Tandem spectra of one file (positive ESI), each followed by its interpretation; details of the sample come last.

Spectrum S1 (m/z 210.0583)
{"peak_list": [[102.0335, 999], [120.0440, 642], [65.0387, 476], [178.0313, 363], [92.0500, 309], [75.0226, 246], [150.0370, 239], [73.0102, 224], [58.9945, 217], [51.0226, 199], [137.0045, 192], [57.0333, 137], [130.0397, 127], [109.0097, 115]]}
Ion formula C10H12NO2S+; adduct and structure open. RT 5.4 min.
Peak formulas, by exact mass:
178.0313 C9H8NOS+ loss of CH4O
150.0370 C8H8NS+ loss of C2H4O2
137.0045 C7H5OS+ loss of C3H7NO
120.0440 C7H6NO+ loss of C3H6OS
109.0097 C6H5S+
102.0335 C7H4N+
92.0500 C6H6N+
73.0102 C3H5S+
65.0387 C5H5+
58.9945 C2H3S+
57.0333 C3H5O+
51.0226 C4H3+

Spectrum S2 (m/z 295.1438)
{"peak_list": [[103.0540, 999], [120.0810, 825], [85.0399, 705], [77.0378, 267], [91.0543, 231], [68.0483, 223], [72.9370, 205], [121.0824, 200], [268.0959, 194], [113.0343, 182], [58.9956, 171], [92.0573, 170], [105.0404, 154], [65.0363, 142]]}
Ion formula C18H19N2O2+; adduct and structure open. RT 5.7 min.
Chance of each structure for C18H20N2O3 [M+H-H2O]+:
Phe-Phe, NC(Cc1ccccc1)C(=O)NC(Cc1ccccc1)C(=O)O (0.25)
other (0.75)
Peak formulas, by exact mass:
120.0810 C8H10N+
113.0343 C4H5N2O2+
103.0540 C8H7+
91.0543 C7H7+
85.0399 C3H5N2O+
77.0378 C6H5+

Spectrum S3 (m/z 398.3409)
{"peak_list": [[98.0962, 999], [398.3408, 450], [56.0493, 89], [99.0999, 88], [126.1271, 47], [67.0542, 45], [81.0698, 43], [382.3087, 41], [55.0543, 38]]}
[M+H]+, C27H43NO, CC1CCC2C(C)C3C(CC4C5CC=C6CC(O)CCC6(C)C5CCC43C)N2C1, Solanidine [level 2]. RT 6.8 min.
Peak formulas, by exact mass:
398.3408 C27H44NO+ precursor
382.3087 C26H40NO+ loss of CH4
126.1271 C8H16N+
98.0962 C6H12N+
81.0698 C6H9+
67.0542 C5H7+
56.0493 C3H6N+
55.0543 C4H7+

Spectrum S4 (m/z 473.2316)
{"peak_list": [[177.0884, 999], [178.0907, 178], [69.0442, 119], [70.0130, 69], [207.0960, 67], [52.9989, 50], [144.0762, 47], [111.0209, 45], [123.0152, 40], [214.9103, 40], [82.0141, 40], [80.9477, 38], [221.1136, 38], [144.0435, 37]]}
No annotation. RT 6.9 min.

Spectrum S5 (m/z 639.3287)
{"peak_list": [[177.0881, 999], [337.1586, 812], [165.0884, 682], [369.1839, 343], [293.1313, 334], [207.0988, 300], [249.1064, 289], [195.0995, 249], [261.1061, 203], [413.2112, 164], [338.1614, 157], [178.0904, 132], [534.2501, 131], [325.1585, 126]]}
No annotation. RT 7.0 min.

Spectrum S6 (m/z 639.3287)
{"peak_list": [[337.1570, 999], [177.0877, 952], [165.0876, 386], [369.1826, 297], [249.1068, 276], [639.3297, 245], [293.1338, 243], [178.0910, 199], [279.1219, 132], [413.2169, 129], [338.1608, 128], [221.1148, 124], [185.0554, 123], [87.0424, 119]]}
No confident match or formula. RT 7.1 min.

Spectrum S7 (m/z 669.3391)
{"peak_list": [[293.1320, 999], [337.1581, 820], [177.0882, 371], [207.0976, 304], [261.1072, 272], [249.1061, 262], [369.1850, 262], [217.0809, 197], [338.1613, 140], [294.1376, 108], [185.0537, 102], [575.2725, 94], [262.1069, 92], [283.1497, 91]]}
Not annotated. RT 7.3 min.

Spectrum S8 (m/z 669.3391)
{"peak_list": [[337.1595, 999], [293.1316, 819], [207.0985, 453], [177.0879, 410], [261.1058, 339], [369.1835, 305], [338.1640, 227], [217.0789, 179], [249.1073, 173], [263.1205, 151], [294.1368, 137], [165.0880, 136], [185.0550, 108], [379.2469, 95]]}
Unassigned. RT 7.4 min.

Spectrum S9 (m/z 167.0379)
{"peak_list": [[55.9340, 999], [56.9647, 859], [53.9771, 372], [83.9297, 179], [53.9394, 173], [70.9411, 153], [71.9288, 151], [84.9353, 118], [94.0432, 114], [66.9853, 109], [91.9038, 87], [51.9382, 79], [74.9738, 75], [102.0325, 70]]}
Unknown. RT 7.5 min.

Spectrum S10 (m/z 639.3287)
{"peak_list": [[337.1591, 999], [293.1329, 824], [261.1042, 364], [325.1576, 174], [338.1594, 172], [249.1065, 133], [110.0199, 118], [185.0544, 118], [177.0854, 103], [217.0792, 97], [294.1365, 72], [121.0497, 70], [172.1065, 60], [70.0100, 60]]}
Unassigned. RT 7.6 min.

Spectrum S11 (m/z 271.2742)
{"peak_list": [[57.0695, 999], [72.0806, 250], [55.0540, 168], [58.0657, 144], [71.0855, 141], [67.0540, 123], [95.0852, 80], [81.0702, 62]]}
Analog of N-[3-(Dimethylamino)propyl]dodecanamide (CCCCCCCCCCCC(=O)NCCCN(C)C); mass difference -14.0157, -CH2. 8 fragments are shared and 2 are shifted. Likely C16H34N2O, observed as [M+H]+. Reads as one CH2 fewer (demethylated form or lower homolog). The formula is firmer than the structure. RT 7.8 min.
Peak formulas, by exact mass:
95.0852 C7H11+
81.0702 C6H9+
72.0806 C4H10N+
71.0855 C5H11+
67.0540 C5H7+
58.0657 C3H8N+
57.0695 C4H9+
55.0540 C4H7+

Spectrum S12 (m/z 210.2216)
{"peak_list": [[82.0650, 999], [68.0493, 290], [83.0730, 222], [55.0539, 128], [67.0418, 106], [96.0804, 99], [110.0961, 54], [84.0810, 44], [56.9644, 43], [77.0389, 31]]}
C14H28N+; most likely C14H27N as [M+H]+. No structure assigned. RT 7.8 min.
Chance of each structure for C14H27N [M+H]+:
5-decyl-2,3-dihydro-1H-pyrrole, CCCCCCCCCCC1=CCCN1 (0.19)
CCCCCCCCCC1CCN=C1C (in silico) (0.15)
other (0.66)
Peak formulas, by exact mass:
110.0961 C7H12N+
96.0804 C6H10N+
84.0810 C5H10N+
82.0650 C5H8N+
68.0493 C4H6N+
55.0539 C4H7+

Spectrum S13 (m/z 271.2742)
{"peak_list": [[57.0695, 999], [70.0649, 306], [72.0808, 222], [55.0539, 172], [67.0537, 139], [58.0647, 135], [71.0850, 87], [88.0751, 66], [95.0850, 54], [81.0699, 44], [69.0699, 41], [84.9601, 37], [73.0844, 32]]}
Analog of N-[3-(Dimethylamino)propyl]dodecanamide (CCCCCCCCCCCC(=O)NCCCN(C)C); mass difference -14.0157, -CH2. (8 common, 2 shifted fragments) Formula C16H34N2O, [M+H]+. Treat the relationship as a lead only. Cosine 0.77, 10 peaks. RT 7.9 min.
Peak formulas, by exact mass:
95.0850 C7H11+
81.0699 C6H9+
72.0808 C4H10N+
71.0850 C5H11+
69.0699 C5H9+
67.0537 C5H7+
58.0647 C3H8N+
57.0695 C4H9+
55.0539 C4H7+

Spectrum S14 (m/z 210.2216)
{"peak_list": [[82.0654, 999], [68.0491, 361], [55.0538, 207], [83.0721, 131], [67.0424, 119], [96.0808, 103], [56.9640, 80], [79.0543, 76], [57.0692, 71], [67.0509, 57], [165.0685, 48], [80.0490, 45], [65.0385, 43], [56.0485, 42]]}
C14H28N+; most likely C14H27N as [M+H]+. No structure assigned. RT 7.9 min.
Chance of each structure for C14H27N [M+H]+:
5-decyl-2,3-dihydro-1H-pyrrole, CCCCCCCCCCC1=CCCN1 (0.19)
CCCCCCCCCC1CCN=C1C (in silico) (0.15)
other (0.66)
Peak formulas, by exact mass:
96.0808 C6H10N+
82.0654 C5H8N+
79.0543 C6H7+
68.0491 C4H6N+
65.0385 C5H5+
57.0692 C4H9+
56.0485 C3H6N+
55.0538 C4H7+

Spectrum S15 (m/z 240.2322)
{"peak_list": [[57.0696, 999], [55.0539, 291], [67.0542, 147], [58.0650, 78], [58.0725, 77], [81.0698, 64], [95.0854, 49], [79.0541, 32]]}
Ion formula C15H30NO+; adduct and structure open. RT 8.0 min.
Peak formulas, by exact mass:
95.0854 C7H11+
81.0698 C6H9+
67.0542 C5H7+
58.0650 C3H8N+
57.0696 C4H9+
55.0539 C4H7+

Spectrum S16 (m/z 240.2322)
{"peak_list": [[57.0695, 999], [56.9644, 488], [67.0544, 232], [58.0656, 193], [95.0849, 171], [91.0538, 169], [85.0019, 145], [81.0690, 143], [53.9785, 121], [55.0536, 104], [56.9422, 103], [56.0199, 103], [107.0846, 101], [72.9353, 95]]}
Ion formula C15H30NO+; adduct and structure open. RT 8.1 min.
Peak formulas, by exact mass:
107.0846 C8H11+
95.0849 C7H11+
91.0538 C7H7+
81.0690 C6H9+
67.0544 C5H7+
58.0656 C3H8N+
57.0695 C4H9+
55.0536 C4H7+

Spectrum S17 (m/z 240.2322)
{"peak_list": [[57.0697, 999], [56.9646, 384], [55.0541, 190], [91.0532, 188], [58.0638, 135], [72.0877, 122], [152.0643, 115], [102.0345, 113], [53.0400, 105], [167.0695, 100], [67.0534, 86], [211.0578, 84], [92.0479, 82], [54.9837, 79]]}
Ion formula C15H30NO+; adduct and structure open. RT 8.1 min.
Peak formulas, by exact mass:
91.0532 C7H7+
67.0534 C5H7+
57.0697 C4H9+
55.0541 C4H7+

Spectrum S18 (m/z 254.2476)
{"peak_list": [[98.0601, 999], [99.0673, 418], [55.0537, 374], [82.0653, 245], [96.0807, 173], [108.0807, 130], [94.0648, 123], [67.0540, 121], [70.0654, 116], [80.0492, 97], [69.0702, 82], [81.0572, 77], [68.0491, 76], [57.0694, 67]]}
Ion formula probably C16H32NO+. RT 8.4 min.
Peak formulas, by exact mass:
108.0807 C7H10N+
98.0601 C5H8NO+
96.0807 C6H10N+
94.0648 C6H8N+
82.0653 C5H8N+
80.0492 C5H6N+
70.0654 C4H8N+
69.0702 C5H9+
68.0491 C4H6N+
67.0540 C5H7+
57.0694 C4H9+
55.0537 C4H7+

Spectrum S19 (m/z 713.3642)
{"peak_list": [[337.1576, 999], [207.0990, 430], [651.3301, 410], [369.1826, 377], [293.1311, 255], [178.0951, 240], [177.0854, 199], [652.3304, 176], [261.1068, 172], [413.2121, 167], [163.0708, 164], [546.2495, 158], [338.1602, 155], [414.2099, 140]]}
Unassigned. RT 8.6 min.

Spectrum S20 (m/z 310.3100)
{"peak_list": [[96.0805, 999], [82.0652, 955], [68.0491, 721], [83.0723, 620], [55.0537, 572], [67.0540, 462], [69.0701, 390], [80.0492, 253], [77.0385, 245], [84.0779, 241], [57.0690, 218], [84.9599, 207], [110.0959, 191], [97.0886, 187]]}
C20H40NO+; most likely C20H39NO as [M+H]+. No structure assigned. RT 8.7 min.
Peak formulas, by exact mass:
110.0959 C7H12N+
96.0805 C6H10N+
82.0652 C5H8N+
80.0492 C5H6N+
77.0385 C6H5+
69.0701 C5H9+
68.0491 C4H6N+
67.0540 C5H7+
57.0690 C4H9+
55.0537 C4H7+

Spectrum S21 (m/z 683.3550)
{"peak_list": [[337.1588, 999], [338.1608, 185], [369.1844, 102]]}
No confident match or formula. RT 8.9 min.

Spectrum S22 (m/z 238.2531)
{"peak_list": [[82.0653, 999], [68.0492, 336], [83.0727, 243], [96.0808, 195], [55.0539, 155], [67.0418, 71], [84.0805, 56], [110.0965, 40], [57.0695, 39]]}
Ion formula C16H32N+; adduct and structure open. RT 9.3 min.
Peak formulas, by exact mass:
96.0808 C6H10N+
84.0805 C5H10N+
82.0653 C5H8N+
68.0492 C4H6N+
55.0539 C4H7+

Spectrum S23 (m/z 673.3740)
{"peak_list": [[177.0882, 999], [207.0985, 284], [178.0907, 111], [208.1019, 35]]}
No annotation. RT 9.5 min.

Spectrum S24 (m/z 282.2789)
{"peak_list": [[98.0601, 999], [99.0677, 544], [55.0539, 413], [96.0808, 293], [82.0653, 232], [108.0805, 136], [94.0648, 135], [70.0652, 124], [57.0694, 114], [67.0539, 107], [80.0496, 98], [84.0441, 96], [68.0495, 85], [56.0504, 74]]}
C18H36NO+; most likely C18H35NO as [M+H]+. No structure assigned. RT 9.8 min.
Peak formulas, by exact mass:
108.0805 C7H10N+
98.0601 C5H8NO+
96.0808 C6H10N+
94.0648 C6H8N+
84.0441 C4H6NO+
82.0653 C5H8N+
80.0496 C5H6N+
70.0652 C4H8N+
68.0495 C4H6N+
67.0539 C5H7+
57.0694 C4H9+
55.0539 C4H7+

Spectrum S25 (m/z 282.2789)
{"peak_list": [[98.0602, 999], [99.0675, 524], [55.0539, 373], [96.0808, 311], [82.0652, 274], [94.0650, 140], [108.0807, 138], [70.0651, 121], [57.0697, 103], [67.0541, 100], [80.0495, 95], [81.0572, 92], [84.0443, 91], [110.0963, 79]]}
C18H36NO+; most likely C18H35NO as [M+H]+. No structure assigned. RT 9.8 min.
Peak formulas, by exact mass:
110.0963 C7H12N+
108.0807 C7H10N+
98.0602 C5H8NO+
96.0808 C6H10N+
94.0650 C6H8N+
84.0443 C4H6NO+
82.0652 C5H8N+
80.0495 C5H6N+
70.0651 C4H8N+
67.0541 C5H7+
57.0697 C4H9+
55.0539 C4H7+

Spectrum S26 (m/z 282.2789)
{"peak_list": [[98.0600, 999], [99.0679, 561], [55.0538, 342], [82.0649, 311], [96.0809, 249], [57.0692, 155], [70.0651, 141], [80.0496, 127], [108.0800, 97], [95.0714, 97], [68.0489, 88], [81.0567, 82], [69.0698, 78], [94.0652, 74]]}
C18H36NO+; most likely C18H35NO as [M+H]+. No structure assigned. RT 9.9 min.
Peak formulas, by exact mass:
108.0800 C7H10N+
98.0600 C5H8NO+
96.0809 C6H10N+
94.0652 C6H8N+
82.0649 C5H8N+
80.0496 C5H6N+
70.0651 C4H8N+
69.0698 C5H9+
68.0489 C4H6N+
57.0692 C4H9+
55.0538 C4H7+

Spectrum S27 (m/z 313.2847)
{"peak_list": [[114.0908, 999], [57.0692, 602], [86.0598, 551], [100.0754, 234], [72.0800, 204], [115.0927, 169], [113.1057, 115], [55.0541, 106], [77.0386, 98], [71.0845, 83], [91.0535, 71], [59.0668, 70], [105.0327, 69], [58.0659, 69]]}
C18H37N2O2+; most likely C18H36N2O2 as [M+H]+. No structure assigned. RT 10.2 min.
Peak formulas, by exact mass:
114.0908 C6H12NO+
105.0327 C7H5O+
100.0754 C5H10NO+
91.0535 C7H7+
86.0598 C4H8NO+
77.0386 C6H5+
72.0800 C4H10N+
71.0845 C5H11+
58.0659 C3H8N+
57.0692 C4H9+
55.0541 C4H7+

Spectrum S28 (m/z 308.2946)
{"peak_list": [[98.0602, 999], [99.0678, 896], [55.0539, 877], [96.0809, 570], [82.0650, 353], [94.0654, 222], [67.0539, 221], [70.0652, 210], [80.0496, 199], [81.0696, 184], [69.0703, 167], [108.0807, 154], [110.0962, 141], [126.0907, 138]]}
C20H38NO+; most likely C20H37NO as [M+H]+. No structure assigned. RT 10.3 min.
Peak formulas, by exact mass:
126.0907 C7H12NO+
110.0962 C7H12N+
108.0807 C7H10N+
98.0602 C5H8NO+
96.0809 C6H10N+
94.0654 C6H8N+
82.0650 C5H8N+
81.0696 C6H9+
80.0496 C5H6N+
70.0652 C4H8N+
69.0703 C5H9+
67.0539 C5H7+
55.0539 C4H7+

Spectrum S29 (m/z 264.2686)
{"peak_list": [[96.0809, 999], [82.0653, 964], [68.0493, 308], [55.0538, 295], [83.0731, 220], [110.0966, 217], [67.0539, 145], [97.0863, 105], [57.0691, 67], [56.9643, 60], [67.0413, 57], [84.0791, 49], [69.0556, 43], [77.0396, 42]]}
Ion formula C18H34N+; adduct and structure open. RT 10.3 min.
Peak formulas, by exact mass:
110.0966 C7H12N+
96.0809 C6H10N+
82.0653 C5H8N+
68.0493 C4H6N+
67.0539 C5H7+
57.0691 C4H9+
55.0538 C4H7+

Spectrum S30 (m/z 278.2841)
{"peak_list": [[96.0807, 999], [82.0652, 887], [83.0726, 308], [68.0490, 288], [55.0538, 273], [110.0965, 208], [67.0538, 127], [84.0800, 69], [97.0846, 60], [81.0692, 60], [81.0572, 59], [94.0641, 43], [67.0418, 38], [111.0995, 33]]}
C19H36N+; most likely C19H35N as [M+H]+. No structure assigned. RT 10.5 min.
Chance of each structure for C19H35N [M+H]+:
CCCCCCC=CCCCCCCC1CCN=C1C (in silico) (0.16)
other (0.84)
Peak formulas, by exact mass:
110.0965 C7H12N+
96.0807 C6H10N+
94.0641 C6H8N+
84.0800 C5H10N+
82.0652 C5H8N+
81.0692 C6H9+
68.0490 C4H6N+
67.0538 C5H7+
55.0538 C4H7+

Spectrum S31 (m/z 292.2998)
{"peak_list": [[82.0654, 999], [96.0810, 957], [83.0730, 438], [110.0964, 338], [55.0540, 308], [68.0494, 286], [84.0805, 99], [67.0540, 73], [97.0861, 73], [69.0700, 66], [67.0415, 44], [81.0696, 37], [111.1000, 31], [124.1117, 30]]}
C20H38N+; most likely C20H37N as [M+H]+. No structure assigned. RT 11.0 min.
Chance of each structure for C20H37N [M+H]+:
CCCCCCC=CCCCCCCCC1CCN=C1C (in silico) (0.10)
other (0.90)
Peak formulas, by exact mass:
110.0964 C7H12N+
96.0810 C6H10N+
84.0805 C5H10N+
82.0654 C5H8N+
69.0700 C5H9+
68.0494 C4H6N+
67.0540 C5H7+
55.0540 C4H7+

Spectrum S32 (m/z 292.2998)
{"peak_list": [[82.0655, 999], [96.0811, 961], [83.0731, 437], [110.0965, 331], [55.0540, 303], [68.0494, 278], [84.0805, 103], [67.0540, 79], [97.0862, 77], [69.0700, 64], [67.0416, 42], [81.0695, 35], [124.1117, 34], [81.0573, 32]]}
C20H38N+; most likely C20H37N as [M+H]+. No structure assigned. RT 11.0 min.
Chance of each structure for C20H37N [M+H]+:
CCCCCCC=CCCCCCCCC1CCN=C1C (in silico) (0.10)
other (0.90)
Peak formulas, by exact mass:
110.0965 C7H12N+
96.0811 C6H10N+
84.0805 C5H10N+
82.0655 C5H8N+
69.0700 C5H9+
68.0494 C4H6N+
67.0540 C5H7+
55.0540 C4H7+

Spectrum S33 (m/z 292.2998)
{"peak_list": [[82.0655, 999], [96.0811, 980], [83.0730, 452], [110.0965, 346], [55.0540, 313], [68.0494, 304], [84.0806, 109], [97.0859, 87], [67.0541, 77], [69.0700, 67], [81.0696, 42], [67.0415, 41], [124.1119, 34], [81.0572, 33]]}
C20H38N+; most likely C20H37N as [M+H]+. No structure assigned. RT 11.1 min.
Chance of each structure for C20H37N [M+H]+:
CCCCCCC=CCCCCCCCC1CCN=C1C (in silico) (0.10)
other (0.90)
Peak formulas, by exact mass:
110.0965 C7H12N+
96.0811 C6H10N+
84.0806 C5H10N+
82.0655 C5H8N+
81.0696 C6H9+
69.0700 C5H9+
68.0494 C4H6N+
67.0541 C5H7+
55.0540 C4H7+

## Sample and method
Listed for the study as a whole: bacterial community associated with wheatgrass, Agropyron cristatum
Instrument: Agilent iFunnel 6550 Q-ToF LC/MS System
Study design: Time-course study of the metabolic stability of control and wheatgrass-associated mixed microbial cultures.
Material: mixed microbial culture
Data set: Metabolic output from Wheatgrass Mixed Microbial Culture
